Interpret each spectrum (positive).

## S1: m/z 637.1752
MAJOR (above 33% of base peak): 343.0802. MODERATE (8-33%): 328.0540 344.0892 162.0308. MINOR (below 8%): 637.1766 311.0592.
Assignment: C29H33O16+; most likely C29H32O16 as [M+H]+. No structure assigned. It comes off at 137 s.
Ranked candidates for C29H32O16 [M+H]+: COc1c(OC2OC(COC3OCC(O)(CO)C3O)C(O)C(O)C2O)cc2occ(-c3ccc4c(c3)OCO4)c(=O)c2c1OC (12%); COc1cc2c(=O)c(-c3cc4c(cc3OC)OCO4)coc2cc1OC1OC(COC2OCC(O)(CO)C2O)C(O)C(O)C1O (3%); something else (85%)
Annotated peaks: 637.1766 precursor; 343.0802 C18H15O7+

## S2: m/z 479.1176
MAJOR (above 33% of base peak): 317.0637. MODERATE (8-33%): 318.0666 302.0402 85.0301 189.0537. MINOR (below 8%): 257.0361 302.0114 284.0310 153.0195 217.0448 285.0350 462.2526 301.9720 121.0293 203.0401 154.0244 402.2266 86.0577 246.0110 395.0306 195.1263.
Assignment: Composition C22H23O12+; not identified further. It comes off at 137 s.
Annotated peaks: 317.0637 C16H13O7+; 189.0537 C11H9O3+; 153.0195 C7H5O4+; 85.0301 C4H5O2+

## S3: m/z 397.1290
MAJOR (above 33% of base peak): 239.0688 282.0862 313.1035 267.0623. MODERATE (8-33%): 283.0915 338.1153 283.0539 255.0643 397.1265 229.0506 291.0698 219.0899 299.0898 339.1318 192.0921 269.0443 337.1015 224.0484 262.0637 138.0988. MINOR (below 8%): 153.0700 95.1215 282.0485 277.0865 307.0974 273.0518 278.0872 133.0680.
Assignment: Composition C22H21O7+; not identified further. It comes off at 152 s.
Ranked candidates for C22H22O8 [M+H-H2O]+: Podophyllotoxin, COc1cc(C2c3cc4c(cc3C(O)C3COC(=O)C23)OCO4)cc(OC)c1OC (30%); COc1cc(C2c3cc4c(cc3C(O)C3COC(=O)C23)OOC4)cc(OC)c1OC (4%); COc1ccc(C2c3cc4c(c(OC)c3C(O)C3COC(=O)C23)OCO4)cc1OC (4%); something else (62%)
Annotated peaks: 397.1265 precursor; 313.1035 C18H17O5+ loss of C4H4O2; 307.0974 C19H15O4+ loss of C3H6O3; 299.0898 C17H15O5+ loss of C5H6O2; 277.0865 C18H13O3+; 269.0443 C15H9O5+; 267.0623 C16H11O4+; 255.0643 C15H11O4+; 239.0688 C15H11O3+; 229.0506 C13H9O4+; 153.0700 C12H9+

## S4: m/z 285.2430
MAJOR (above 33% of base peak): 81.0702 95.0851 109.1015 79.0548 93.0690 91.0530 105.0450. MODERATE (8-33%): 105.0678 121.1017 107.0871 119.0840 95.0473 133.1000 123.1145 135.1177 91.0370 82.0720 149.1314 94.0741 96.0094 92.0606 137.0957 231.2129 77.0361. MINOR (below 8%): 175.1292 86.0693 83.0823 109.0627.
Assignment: Composition C17H33O3+; not identified further. It comes off at 209 s.
Annotated peaks: 231.2129 C17H27+ loss of 3 H2O; 149.1314 C11H17+; 137.0957 C9H13O+; 135.1177 C10H15+; 133.1000 C10H13+; 121.1017 C9H13+; 119.0840 C9H11+; 109.1015 C8H13+; 107.0871 C8H11+; 95.0851 C7H11+; 95.0473 C6H7O+; 93.0690 C7H9+; 91.0530 C7H7+; 81.0702 C6H9+; 79.0548 C6H7+

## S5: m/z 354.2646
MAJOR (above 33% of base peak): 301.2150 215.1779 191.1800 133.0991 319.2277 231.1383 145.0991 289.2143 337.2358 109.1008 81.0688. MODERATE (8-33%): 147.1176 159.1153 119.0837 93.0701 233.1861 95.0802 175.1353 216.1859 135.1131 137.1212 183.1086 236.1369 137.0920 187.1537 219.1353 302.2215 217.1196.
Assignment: Composition C20H36NO4+; not identified further. It comes off at 215 s.
Annotated peaks: 337.2358 C20H33O4+ loss of NH3; 319.2277 C20H31O3+ loss of H2O + NH3; 301.2150 C20H29O2+ loss of 2 H2O + NH3; 289.2143 C19H29O2+ loss of CH7NO2; 191.1800 C14H23+; 159.1153 C12H15+; 147.1176 C11H15+; 119.0837 C9H11+; 109.1008 C8H13+; 93.0701 C7H9+; 81.0688 C6H9+

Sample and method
Instrument: Maxis II HD Bruker q-TOF
This injection: material: (E)-1-(4-hydroxy-3-methoxyphenyl)dec-4-en-3-one; run type: standard
Data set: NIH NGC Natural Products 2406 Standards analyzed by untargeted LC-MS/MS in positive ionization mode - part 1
